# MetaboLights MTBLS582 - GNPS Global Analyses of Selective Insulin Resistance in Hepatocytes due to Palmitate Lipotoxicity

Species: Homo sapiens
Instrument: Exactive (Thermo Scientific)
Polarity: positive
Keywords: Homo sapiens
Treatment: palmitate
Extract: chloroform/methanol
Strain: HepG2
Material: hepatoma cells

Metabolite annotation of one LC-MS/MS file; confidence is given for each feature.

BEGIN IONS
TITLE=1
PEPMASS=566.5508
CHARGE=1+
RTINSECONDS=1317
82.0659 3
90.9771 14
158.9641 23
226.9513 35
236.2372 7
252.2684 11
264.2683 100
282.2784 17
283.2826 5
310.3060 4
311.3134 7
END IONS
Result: Fragments are those of a ceramide. Mass fits Cer 18:1;O2/18:0, C36H71NO3, as [M+H]+. Double-bond positions are not determined.

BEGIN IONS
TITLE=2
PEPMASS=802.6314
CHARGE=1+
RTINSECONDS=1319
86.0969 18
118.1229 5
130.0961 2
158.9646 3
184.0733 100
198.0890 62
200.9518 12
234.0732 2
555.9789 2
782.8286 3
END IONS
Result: PC 37:1, C45H88NO8P, [M+H]+; phosphatidylcholine by its class-specific fragments.
Peak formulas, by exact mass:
- m/z 198.0890 C6H17NO4P+
- m/z 184.0733 C5H15NO4P+
- m/z 118.1229 C6H16NO+
- m/z 86.0969 C5H12N+

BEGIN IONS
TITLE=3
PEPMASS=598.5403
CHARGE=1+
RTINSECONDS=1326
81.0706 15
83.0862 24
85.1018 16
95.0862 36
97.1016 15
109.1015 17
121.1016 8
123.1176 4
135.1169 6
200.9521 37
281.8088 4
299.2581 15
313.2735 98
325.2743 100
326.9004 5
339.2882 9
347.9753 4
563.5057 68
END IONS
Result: DG 16:0_17:1, C36H68O5, [M+NH4]+; diacylglycerol by its class-specific fragments. Double-bond positions are not determined.
Peak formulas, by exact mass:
- m/z 563.5057 C36H67O4+
- m/z 325.2743 C20H37O3+
- m/z 135.1169 C10H15+
- m/z 123.1176 C9H15+
- m/z 121.1016 C9H13+
- m/z 109.1015 C8H13+
- m/z 97.1016 C7H13+
- m/z 95.0862 C7H11+
- m/z 85.1018 C6H13+
- m/z 83.0862 C6H11+
- m/z 81.0706 C6H9+

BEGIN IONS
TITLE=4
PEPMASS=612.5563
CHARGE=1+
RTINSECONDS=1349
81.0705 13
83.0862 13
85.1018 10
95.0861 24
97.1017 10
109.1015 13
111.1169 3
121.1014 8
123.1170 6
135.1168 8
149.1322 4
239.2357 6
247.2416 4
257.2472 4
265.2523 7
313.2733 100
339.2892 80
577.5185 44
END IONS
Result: Level 3: DG 16:0_18:1 | C37H70O5 | [M+NH4]+.
Peak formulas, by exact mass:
- m/z 135.1168 C10H15+
- m/z 123.1170 C9H15+
- m/z 121.1014 C9H13+
- m/z 109.1015 C8H13+
- m/z 97.1017 C7H13+
- m/z 95.0861 C7H11+
- m/z 85.1018 C6H13+
- m/z 83.0862 C6H11+
- m/z 81.0705 C6H9+

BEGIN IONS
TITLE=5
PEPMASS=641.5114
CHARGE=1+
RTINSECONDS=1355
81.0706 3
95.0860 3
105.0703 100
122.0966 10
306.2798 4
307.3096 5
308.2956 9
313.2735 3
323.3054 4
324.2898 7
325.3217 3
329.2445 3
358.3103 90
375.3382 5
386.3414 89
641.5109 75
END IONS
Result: Best ion formula, uncertain: C39H70NaO5+.
Peak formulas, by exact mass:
- m/z 641.5109 C39H70NaO5+ precursor
- m/z 105.0703 C8H9+

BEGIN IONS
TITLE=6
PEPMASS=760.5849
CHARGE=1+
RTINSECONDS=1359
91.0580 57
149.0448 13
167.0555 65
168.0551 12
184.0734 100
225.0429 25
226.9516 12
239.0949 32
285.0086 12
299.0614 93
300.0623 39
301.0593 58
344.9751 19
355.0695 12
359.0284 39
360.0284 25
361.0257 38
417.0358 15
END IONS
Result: Fragments are those of a phosphatidylcholine. Mass fits PC 34:1, C42H82NO8P, as [M+H]+. Only the total of carbons and double bonds is known.
Peak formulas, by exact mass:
- m/z 239.0949 C15H13NO2+•
- m/z 184.0734 C5H15NO4P+
- m/z 149.0448 C5H9O5+

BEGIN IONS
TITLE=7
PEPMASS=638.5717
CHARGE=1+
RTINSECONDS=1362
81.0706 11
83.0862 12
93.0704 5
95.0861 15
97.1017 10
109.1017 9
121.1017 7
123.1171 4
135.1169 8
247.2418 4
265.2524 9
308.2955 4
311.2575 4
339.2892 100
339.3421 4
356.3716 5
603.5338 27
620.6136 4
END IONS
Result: Head-group and chain ions give diacylglycerol: DG 18:1_18:1, C39H72O5, [M+NH4]+.
Peak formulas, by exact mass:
- m/z 308.2955 C20H38NO+
- m/z 135.1169 C10H15+
- m/z 121.1017 C9H13+
- m/z 109.1017 C8H13+
- m/z 97.1017 C7H13+
- m/z 95.0861 C7H11+
- m/z 93.0704 C7H9+
- m/z 83.0862 C6H11+
- m/z 81.0706 C6H9+

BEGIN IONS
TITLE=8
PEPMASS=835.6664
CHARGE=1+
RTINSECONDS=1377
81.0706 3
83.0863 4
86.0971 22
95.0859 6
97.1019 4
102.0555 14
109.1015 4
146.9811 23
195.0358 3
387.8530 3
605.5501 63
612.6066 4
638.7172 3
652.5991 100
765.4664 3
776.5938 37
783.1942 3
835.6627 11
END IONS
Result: Ion C47H93N2NaO6P+, likely [M+Na]+ of C47H93N2O6P; structure open. Estimated probability 0.93.
Peak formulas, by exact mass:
- m/z 835.6627 C47H93N2NaO6P+ precursor
- m/z 776.5938 C44H84NNaO6P+
- m/z 612.6066 C40H79NNaO+
- m/z 109.1015 C8H13+
- m/z 102.0555 C4H8NO2+
- m/z 95.0859 C7H11+
- m/z 86.0971 C5H12N+
- m/z 83.0863 C6H11+

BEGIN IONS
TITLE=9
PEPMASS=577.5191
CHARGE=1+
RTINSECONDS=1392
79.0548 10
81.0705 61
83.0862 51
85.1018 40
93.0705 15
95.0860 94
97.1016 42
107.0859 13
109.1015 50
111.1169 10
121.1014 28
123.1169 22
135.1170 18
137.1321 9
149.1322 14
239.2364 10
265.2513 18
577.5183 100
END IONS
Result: Ion formula C37H69O4+; adduct and structure open. Estimated probability 1.00.
Peak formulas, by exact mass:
- m/z 577.5183 C37H69O4+ precursor
- m/z 149.1322 C11H17+
- m/z 137.1321 C10H17+
- m/z 135.1170 C10H15+
- m/z 123.1169 C9H15+
- m/z 121.1014 C9H13+
- m/z 111.1169 C8H15+
- m/z 109.1015 C8H13+
- m/z 107.0859 C8H11+
- m/z 97.1016 C7H13+
- m/z 95.0860 C7H11+
- m/z 93.0705 C7H9+
- m/z 85.1018 C6H13+
- m/z 83.0862 C6H11+
- m/z 81.0705 C6H9+
- m/z 79.0548 C6H7+

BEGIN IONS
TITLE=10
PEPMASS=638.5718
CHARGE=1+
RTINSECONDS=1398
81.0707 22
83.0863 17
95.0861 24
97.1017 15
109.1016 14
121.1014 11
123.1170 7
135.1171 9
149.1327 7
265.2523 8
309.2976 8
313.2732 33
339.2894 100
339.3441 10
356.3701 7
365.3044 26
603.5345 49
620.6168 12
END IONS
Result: Fragments are those of a diacylglycerol. Mass fits DG 18:1_18:1, C39H72O5, as [M+NH4]+.
Peak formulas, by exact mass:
- m/z 149.1327 C11H17+
- m/z 135.1171 C10H15+
- m/z 123.1170 C9H15+
- m/z 121.1014 C9H13+
- m/z 109.1016 C8H13+
- m/z 97.1017 C7H13+
- m/z 95.0861 C7H11+
- m/z 83.0863 C6H11+
- m/z 81.0707 C6H9+

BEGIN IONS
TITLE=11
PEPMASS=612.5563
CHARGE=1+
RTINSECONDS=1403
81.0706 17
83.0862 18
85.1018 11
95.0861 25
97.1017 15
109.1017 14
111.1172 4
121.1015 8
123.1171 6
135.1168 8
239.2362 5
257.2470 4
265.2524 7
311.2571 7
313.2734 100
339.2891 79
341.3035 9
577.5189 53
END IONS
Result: Lipid: DG 16:0_18:1 (C37H70O5, [M+NH4]+). Chain lengths come from the fragments; sn-positions and double-bond positions are open.
Peak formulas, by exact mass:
- m/z 135.1168 C10H15+
- m/z 123.1171 C9H15+
- m/z 121.1015 C9H13+
- m/z 109.1017 C8H13+
- m/z 97.1017 C7H13+
- m/z 95.0861 C7H11+
- m/z 85.1018 C6H13+
- m/z 83.0862 C6H11+
- m/z 81.0706 C6H9+

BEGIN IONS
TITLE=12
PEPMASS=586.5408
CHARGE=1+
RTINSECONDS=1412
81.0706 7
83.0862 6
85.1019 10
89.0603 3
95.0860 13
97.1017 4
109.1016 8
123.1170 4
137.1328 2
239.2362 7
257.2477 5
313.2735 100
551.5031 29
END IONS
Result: Head-group and chain ions give diacylglycerol: DG 16:0_16:0, C35H68O5, [M+NH4]+.
Peak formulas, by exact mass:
- m/z 257.2477 C16H33O2+
- m/z 123.1170 C9H15+
- m/z 109.1016 C8H13+
- m/z 95.0860 C7H11+
- m/z 85.1019 C6H13+
- m/z 83.0862 C6H11+
- m/z 81.0706 C6H9+

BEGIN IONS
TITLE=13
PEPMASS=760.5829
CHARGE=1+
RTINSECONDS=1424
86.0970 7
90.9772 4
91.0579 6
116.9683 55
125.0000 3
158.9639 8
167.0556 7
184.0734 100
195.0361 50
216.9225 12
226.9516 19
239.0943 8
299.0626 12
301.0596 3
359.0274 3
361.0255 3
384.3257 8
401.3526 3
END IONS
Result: PC 34:1, C42H82NO8P, [M+H]+; phosphatidylcholine by its class-specific fragments. Sum composition; the individual chains are not resolved.
Peak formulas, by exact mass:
- m/z 184.0734 C5H15NO4P+
- m/z 86.0970 C5H12N+

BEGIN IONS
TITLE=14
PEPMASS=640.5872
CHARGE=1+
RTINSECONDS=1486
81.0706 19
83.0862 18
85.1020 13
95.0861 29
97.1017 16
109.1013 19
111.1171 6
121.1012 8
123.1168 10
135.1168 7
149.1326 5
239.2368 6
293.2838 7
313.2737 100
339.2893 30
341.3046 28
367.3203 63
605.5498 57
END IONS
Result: [M+NH4]+ of DG 36:1, C39H74O5 (rule-based lipid annotation). Only the total of carbons and double bonds is known.
Peak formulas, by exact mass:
- m/z 149.1326 C11H17+
- m/z 135.1168 C10H15+
- m/z 123.1168 C9H15+
- m/z 121.1012 C9H13+
- m/z 111.1171 C8H15+
- m/z 109.1013 C8H13+
- m/z 97.1017 C7H13+
- m/z 95.0861 C7H11+
- m/z 85.1020 C6H13+
- m/z 83.0862 C6H11+
- m/z 81.0706 C6H9+

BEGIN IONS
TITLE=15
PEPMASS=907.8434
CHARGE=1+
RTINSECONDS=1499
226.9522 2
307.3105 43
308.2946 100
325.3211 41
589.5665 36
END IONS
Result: Not annotated.

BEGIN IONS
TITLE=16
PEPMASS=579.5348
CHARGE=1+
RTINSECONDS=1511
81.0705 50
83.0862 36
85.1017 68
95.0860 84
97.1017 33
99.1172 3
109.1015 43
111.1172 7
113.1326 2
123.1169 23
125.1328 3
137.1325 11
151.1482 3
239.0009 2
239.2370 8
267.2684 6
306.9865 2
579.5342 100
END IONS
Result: Ion formula C37H71O4+; adduct and structure open. Class: Glycerolipids. Estimated probability 0.99.
Peak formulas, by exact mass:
- m/z 579.5342 C37H71O4+ precursor
- m/z 267.2684 C18H35O+
- m/z 239.2370 C16H31O+
- m/z 137.1325 C10H17+
- m/z 123.1169 C9H15+
- m/z 111.1172 C8H15+
- m/z 109.1015 C8H13+
- m/z 97.1017 C7H13+
- m/z 95.0860 C7H11+
- m/z 85.1017 C6H13+
- m/z 83.0862 C6H11+
- m/z 81.0705 C6H9+

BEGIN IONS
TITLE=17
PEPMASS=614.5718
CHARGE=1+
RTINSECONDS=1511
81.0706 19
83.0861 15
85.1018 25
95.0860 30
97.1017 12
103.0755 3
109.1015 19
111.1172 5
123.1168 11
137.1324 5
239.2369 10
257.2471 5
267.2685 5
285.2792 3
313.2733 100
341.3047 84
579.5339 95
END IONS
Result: [M+NH4]+ of DG 16:0_18:0, C37H72O5 (rule-based lipid annotation). The spectrum gives chain length, not branching or attachment site.
Peak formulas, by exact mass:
- m/z 267.2685 C18H35O+
- m/z 137.1324 C10H17+
- m/z 123.1168 C9H15+
- m/z 111.1172 C8H15+
- m/z 109.1015 C8H13+
- m/z 97.1017 C7H13+
- m/z 95.0860 C7H11+
- m/z 85.1018 C6H13+
- m/z 83.0861 C6H11+
- m/z 81.0706 C6H9+

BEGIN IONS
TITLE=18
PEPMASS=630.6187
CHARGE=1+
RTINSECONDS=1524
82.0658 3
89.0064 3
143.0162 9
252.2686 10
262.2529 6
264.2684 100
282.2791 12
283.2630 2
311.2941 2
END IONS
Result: Lipid: Cer 18:1;O2/24:1 (C42H81NO3, [M+H-H2O]+). Double-bond positions are not determined.

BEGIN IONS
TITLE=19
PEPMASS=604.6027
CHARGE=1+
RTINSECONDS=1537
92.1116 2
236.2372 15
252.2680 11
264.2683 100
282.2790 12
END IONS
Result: [M+H-H2O]+ of Cer 18:1;O2/22:0, C40H79NO3 (rule-based lipid annotation). Double-bond positions are not determined.

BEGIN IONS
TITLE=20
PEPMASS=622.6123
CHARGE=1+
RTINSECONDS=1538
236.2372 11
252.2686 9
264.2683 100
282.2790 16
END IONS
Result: [M+H]+ of Cer 18:1;O2/22:0, C40H79NO3 (rule-based lipid annotation). Double-bond positions are not determined.
